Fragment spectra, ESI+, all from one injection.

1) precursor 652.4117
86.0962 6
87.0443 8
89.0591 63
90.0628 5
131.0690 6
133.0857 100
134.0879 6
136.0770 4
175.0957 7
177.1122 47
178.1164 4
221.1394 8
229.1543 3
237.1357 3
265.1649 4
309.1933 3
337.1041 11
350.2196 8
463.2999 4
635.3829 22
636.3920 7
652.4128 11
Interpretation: The ion is C28H62NO15+. Likely class: Organooxygen compounds. Confidence 1.00. RT = 210 s.
Peak formulas, by exact mass: 652.4128: C28H62NO15+ (precursor); 635.3829: C28H59O15+ (NH3 lost); 265.1649: C12H25O6+; 177.1122: C8H17O4+; 175.0957: C8H15O4+; 133.0857: C6H13O3+; 131.0690: C6H11O3+; 89.0591: C4H9O2+; 87.0443: C4H7O2+

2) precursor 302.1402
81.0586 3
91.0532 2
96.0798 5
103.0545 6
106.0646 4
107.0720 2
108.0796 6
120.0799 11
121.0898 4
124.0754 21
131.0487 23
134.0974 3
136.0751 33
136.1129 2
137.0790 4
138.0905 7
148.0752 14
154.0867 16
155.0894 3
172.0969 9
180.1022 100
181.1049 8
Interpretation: Formula only (level 4): C17H19NO4, [M+H]+. RT = 229 s.
Peak formulas, by exact mass: 180.1022: C10H14NO2+; 172.0969: C8H14NO3+; 154.0867: C8H12NO2+; 148.0752: C9H10NO+; 138.0905: C8H12NO+; 136.0751: C8H10NO+; 131.0487: C9H7O+; 124.0754: C7H10NO+; 120.0799: C8H10N+; 103.0545: C8H7+; 96.0798: C6H10N+

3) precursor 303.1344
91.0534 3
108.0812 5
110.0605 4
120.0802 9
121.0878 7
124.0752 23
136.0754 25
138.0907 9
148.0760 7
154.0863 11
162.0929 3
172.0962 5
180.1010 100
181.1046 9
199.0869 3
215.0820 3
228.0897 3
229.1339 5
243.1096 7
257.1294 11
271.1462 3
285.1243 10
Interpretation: The ion is C16H19N2O4+. Confidence 0.99. RT = 236 s.
Peak formulas, by exact mass: 229.1339: C14H17N2O+ (C2H2O3 lost); 180.1010: C10H14NO2+; 172.0962: C8H14NO3+; 154.0863: C8H12NO2+; 148.0760: C9H10NO+; 138.0907: C8H12NO+; 136.0754: C8H10NO+; 124.0752: C7H10NO+; 120.0802: C8H10N+; 108.0812: C7H10N+

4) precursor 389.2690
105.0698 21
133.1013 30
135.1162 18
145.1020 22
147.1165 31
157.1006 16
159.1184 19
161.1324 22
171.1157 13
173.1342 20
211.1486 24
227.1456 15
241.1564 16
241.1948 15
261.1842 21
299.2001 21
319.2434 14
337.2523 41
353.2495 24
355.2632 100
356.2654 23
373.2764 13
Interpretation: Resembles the [M+H-H2O]+ spectrum of cholic acid (CC(CCC(=O)O)C1CCC2C3C(O)CC4CC(O)CCC4(C)C3CC(O)C12C, m/z 391.2843); the precursor differs by -H2. Ion formula C24H37O4+. Treat the relationship as a lead only. RT = 257 s.
Peak formulas, by exact mass: 299.2001: C20H27O2+ (C4H10O2 lost); 261.1842: C17H25O2+; 241.1948: C18H25+; 211.1486: C16H19+; 171.1157: C13H15+; 161.1324: C12H17+; 157.1006: C12H13+; 147.1165: C11H15+; 135.1162: C10H15+; 133.1013: C10H13+; 105.0698: C8H9+

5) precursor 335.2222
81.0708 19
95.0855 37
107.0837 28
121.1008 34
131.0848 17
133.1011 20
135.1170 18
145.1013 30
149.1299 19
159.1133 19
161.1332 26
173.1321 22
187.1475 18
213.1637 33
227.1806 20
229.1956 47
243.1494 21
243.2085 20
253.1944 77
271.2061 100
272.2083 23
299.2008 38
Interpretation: Likely formula C20H30O4 ([M+H]+, ion C20H31O4+). Confidence 0.77. RT = 264 s.
Peak formulas, by exact mass: 299.2008: C20H27O2+ (2 H2O lost); 271.2061: C19H27O+ (CH2O2 + H2O lost); 253.1944: C19H25+ (CH6O4 lost); 229.1956: C17H25+; 213.1637: C16H21+; 187.1475: C14H19+; 173.1321: C13H17+; 161.1332: C12H17+; 145.1013: C11H13+; 135.1170: C10H15+; 133.1011: C10H13+; 131.0848: C10H11+; 121.1008: C9H13+; 95.0855: C7H11+
Ranked candidates for C20H30O4 [M+H]+: C=CC1(C)CC(O)C2(CCC3C(C)(C(=O)O)CCCC3(C)C2=O)C1, p=0.16; not listed, p=0.84

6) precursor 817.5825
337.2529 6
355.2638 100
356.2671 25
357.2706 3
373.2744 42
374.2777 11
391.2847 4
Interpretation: The ion is C48H81O10+. Likely class: Steroids and steroid derivatives. Confidence 1.00. RT = 277 s.
Peak formulas, by exact mass: 373.2744: C24H37O3+; 355.2638: C24H35O2+; 337.2529: C24H33O+
Ranked candidates for C24H40O5 [2M+H]+: cholic acid, CC(CCC(=O)O)C1CCC2C3C(O)CC4CC(O)CCC4(C)C3CC(O)C12C, p=0.30; not listed, p=0.70

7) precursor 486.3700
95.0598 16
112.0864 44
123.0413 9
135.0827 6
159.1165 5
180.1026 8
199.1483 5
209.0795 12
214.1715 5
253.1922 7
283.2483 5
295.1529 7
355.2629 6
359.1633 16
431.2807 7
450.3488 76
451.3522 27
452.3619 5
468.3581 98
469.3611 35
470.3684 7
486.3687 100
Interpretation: Likely formula C29H47N3O3 ([M+H]+, ion C29H48N3O3+). Likely class: Steroids and steroid derivatives. Confidence 0.93. RT = 291 s.
Peak formulas, by exact mass: 486.3687: C29H48N3O3+ (precursor); 468.3581: C29H46N3O2+ (H2O lost); 450.3488: C29H44N3O+ (2 H2O lost); 355.2629: C24H35O2+; 209.0795: C9H11N3O3+•; 199.1483: C15H19+; 159.1165: C12H15+; 112.0864: C5H10N3+; 95.0598: C5H7N2+
Ranked candidates for C29H47N3O3 [M+H]+: CC(CCC(=O)NCCc1cnc[nH]1)C1CCC2C3CC(O)C4CC(O)CCC4(C)C3CCC12C (in silico), p=0.10; not listed, p=0.90

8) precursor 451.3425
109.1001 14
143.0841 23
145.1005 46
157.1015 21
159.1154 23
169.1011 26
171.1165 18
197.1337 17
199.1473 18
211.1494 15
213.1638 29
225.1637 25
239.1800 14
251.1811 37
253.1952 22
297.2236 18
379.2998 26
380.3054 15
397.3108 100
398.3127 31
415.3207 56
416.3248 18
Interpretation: The ion is C27H47O5+. Likely class: Steroids and steroid derivatives. Confidence 1.00. RT = 302 s.
Peak formulas, by exact mass: 415.3207: C27H43O3+ (2 H2O lost); 397.3108: C27H41O2+ (3 H2O lost); 380.3054: C27H40O+•; 379.2998: C27H39O+ (H8O4 lost); 239.1800: C18H23+; 225.1637: C17H21+; 213.1638: C16H21+; 199.1473: C15H19+; 171.1165: C13H15+; 169.1011: C13H13+; 157.1015: C12H13+; 145.1005: C11H13+; 109.1001: C8H13+

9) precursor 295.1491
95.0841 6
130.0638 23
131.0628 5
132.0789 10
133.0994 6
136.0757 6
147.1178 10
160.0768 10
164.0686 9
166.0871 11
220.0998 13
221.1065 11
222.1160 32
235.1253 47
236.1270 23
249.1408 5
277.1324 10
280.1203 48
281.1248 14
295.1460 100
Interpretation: No annotation. RT = 303 s

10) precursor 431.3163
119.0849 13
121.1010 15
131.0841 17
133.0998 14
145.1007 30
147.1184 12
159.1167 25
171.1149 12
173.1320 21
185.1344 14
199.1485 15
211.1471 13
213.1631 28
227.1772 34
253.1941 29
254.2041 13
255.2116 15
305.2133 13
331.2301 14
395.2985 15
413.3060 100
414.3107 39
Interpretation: Level 2: C27H46O6 | [M+H-2H2O]+ | C1CC(O)CC2CC(O)C3C(CC(O)C4(C)C(C(C)CCCC(CO)C(=O)O)CCC34)C12C The isomer Varanic acid (CC(CCC(O)C(C)C(=O)O)C1CCC2C3C(O)CC4CC(O)CCC4(C)C3CC(O)C12C) fits about as well. RT = 319 s.
Peak formulas, by exact mass: 413.3060: C27H41O3+ (H2O lost); 253.1941: C19H25+; 213.1631: C16H21+; 199.1485: C15H19+; 173.1320: C13H17+; 159.1167: C12H15+; 145.1007: C11H13+; 121.1010: C9H13+; 119.0849: C9H11+

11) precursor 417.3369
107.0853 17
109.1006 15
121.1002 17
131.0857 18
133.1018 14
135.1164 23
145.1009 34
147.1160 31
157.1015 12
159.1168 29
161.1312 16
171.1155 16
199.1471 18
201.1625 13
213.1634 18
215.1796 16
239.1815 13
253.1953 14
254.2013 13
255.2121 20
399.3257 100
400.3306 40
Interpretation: The ion is C27H45O3+. Likely class: Steroids and steroid derivatives. Confidence 1.00. RT = 320 s.
Peak formulas, by exact mass: 399.3257: C27H43O2+ (H2O lost); 254.2013: C19H26+•; 215.1796: C16H23+; 213.1634: C16H21+; 201.1625: C15H21+; 199.1471: C15H19+; 171.1155: C13H15+; 161.1312: C12H17+; 159.1168: C12H15+; 157.1015: C12H13+; 147.1160: C11H15+; 145.1009: C11H13+; 135.1164: C10H15+; 133.1018: C10H13+; 131.0857: C10H11+; 121.1002: C9H13+; 109.1006: C8H13+; 107.0853: C8H11+

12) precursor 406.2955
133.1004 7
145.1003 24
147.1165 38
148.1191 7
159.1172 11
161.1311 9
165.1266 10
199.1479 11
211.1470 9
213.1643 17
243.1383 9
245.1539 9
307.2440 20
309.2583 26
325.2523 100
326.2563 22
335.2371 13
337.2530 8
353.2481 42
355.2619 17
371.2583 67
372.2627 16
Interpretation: Likely formula C24H36O4 ([M+NH4]+, ion C24H40NO4+). Likely class: Steroids and steroid derivatives. Confidence 0.96. RT = 345 s.
Peak formulas, by exact mass: 371.2583: C24H35O3+ (H2O + NH3 lost); 353.2481: C24H33O2+ (2 H2O + NH3 lost); 335.2371: C24H31O+ (H9NO3 lost); 325.2523: C23H33O+ (CH7NO3 lost); 309.2583: C23H33+ (CH7NO4 lost); 245.1539: C16H21O2+; 213.1643: C16H21+; 211.1470: C16H19+; 199.1479: C15H19+; 165.1266: C11H17O+; 159.1172: C12H15+; 147.1165: C11H15+; 145.1003: C11H13+; 133.1004: C10H13+
Ranked candidates for C24H36O4 [M+NH4]+: 3,12-Diketocholanic acid, CC(CCC(=O)O)C1CCC2C3CCC4CC(=O)CCC4(C)C3CC(=O)C12C, p=0.45; 3,7-Diketocholanic acid, CC(CCC(=O)O)C1CCC2C3C(=O)CC4CC(=O)CCC4(C)C3CCC12C, p=0.07; not listed, p=0.48

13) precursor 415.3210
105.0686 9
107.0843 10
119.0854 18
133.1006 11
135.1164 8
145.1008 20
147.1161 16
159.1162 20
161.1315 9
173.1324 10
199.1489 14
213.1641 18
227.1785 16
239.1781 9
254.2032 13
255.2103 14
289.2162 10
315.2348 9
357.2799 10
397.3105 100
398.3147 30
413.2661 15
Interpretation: The ion is C27H43O3+. Likely class: Steroids and steroid derivatives. Confidence 1.00. RT = 364 s.
Peak formulas, by exact mass: 397.3105: C27H41O2+ (H2O lost); 289.2162: C19H29O2+; 255.2103: C19H27+; 254.2032: C19H26+•; 239.1781: C18H23+; 227.1785: C17H23+; 213.1641: C16H21+; 173.1324: C13H17+; 161.1315: C12H17+; 159.1162: C12H15+; 147.1161: C11H15+; 145.1008: C11H13+; 135.1164: C10H15+; 133.1006: C10H13+; 119.0854: C9H11+; 107.0843: C8H11+

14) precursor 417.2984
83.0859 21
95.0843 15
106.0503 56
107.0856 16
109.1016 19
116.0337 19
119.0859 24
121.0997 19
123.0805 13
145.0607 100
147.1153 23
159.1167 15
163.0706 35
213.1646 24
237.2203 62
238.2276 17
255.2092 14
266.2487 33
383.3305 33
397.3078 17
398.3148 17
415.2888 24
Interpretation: Likely formula C21H40N2O6 ([M+H]+, ion C21H41N2O6+). Likely class: Carboxylic acids and derivatives. Confidence 0.93. RT = 377 s.
Peak formulas, by exact mass: 255.2092: C19H27+; 237.2203: C16H29O+; 163.0706: C5H11N2O4+; 159.1167: C12H15+; 145.0607: C5H9N2O3+; 123.0805: C8H11O+; 119.0859: C9H11+; 116.0337: C4H6NO3+; 109.1016: C8H13+; 107.0856: C8H11+; 106.0503: C3H8NO3+; 83.0859: C6H11+
Ranked candidates for C21H40N2O6 [M+H]+: CCCCCCCCCCCCCC(O)CC(=O)NCC(=O)NC(CO)C(=O)O (in silico), p=0.13; CC(C)CCCCCCCCCCC(O)CC(=O)NCC(=O)NC(CO)C(=O)O (in silico), p=0.07; not listed, p=0.80

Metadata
Organism: Homo sapiens
Mass spectrometer: maXis
Preparation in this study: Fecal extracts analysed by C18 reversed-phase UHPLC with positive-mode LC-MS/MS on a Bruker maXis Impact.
Sample metadata: method: C18 RP-UHPLC, positive mode, Bruker maXis Impact; treatment: ketone supplementation with ketogenic diet; material: feces; time: post supplementation
Project: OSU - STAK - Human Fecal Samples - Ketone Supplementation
